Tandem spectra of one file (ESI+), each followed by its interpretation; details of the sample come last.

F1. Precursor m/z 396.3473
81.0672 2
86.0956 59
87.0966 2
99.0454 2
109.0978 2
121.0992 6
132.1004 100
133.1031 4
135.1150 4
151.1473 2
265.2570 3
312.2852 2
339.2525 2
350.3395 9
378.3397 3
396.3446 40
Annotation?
Lipid FA 18:1 amide of leucine (C24H45NO3, [M+H]+), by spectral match. Class: N-acyl amide. It comes off at 7.6 min.
Fragment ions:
- 396.3446 = C24H46NO3+ precursor
- 350.3395 = C23H44NO+ loss of CH2O2
- 151.1473 = C11H19+
- 135.1150 = C10H15+
- 132.1004 = C6H14NO2+
- 86.0956 = C5H12N+

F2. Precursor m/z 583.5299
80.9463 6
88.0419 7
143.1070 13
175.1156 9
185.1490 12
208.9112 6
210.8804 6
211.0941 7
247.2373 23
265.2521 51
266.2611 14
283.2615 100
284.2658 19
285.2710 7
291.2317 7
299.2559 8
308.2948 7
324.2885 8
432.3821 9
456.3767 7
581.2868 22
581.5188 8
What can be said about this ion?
Ion formula C36H71O5+; adduct and structure open. Confidence 0.93. It comes off at 9.5 min.
Candidates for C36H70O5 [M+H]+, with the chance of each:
- 12-(12-hydroxyoctadecanoyloxy)octadecanoic acid, CCCCCCC(O)CCCCCCCCCCC(=O)OC(CCCCCC)CCCCCCCCCCC(=O)O 0.15
- 12-(7-hydroxyoctadecanoyloxy)octadecanoic acid, CCCCCCCCCCCC(O)CCCCCC(=O)OC(CCCCCC)CCCCCCCCCCC(=O)O 0.07
- 2-(2-hexadecanoyloxyethoxy)ethyl hexadecanoate, CCCCCCCCCCCCCCCC(=O)OCCOCCOC(=O)CCCCCCCCCCCCCCC 0.06
- other 0.72
Fragment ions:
- 299.2559 = C18H35O3+
- 283.2615 = C18H35O2+
- 265.2521 = C18H33O+

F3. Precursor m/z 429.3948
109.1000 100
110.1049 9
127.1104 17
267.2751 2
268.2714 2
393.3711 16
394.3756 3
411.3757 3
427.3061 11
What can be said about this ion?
Ion C26H53O4+, likely [M+H]+ of C26H52O4; structure open. Likely class: Fatty Acyls. Confidence 0.97. It comes off at 8.3 min.
Fragment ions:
- 393.3711 = C26H49O2+ loss of 2 H2O
- 127.1104 = C8H15O+
- 109.1000 = C8H13+

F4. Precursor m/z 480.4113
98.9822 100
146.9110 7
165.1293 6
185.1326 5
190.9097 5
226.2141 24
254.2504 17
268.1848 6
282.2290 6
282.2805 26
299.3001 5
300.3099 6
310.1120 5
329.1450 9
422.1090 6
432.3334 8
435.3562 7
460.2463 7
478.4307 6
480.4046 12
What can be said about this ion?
Unknown. It comes off at 9.1 min.

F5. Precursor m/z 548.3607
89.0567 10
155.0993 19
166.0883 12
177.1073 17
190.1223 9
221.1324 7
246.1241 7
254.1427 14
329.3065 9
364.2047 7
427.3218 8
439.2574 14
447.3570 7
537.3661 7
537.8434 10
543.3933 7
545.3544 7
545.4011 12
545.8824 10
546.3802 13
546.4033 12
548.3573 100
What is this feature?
Unassigned. It comes off at 7.0 min.

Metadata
Sample origin: Homo sapiens
Mass spectrometer: maXis impact HD
Study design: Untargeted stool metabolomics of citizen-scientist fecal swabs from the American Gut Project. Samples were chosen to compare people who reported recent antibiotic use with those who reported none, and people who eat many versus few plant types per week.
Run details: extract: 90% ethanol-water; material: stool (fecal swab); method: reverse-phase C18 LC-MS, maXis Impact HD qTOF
Title: American Gut Phase 1 - Metabolomics
Keywords: human, stool, fecal, metabolome
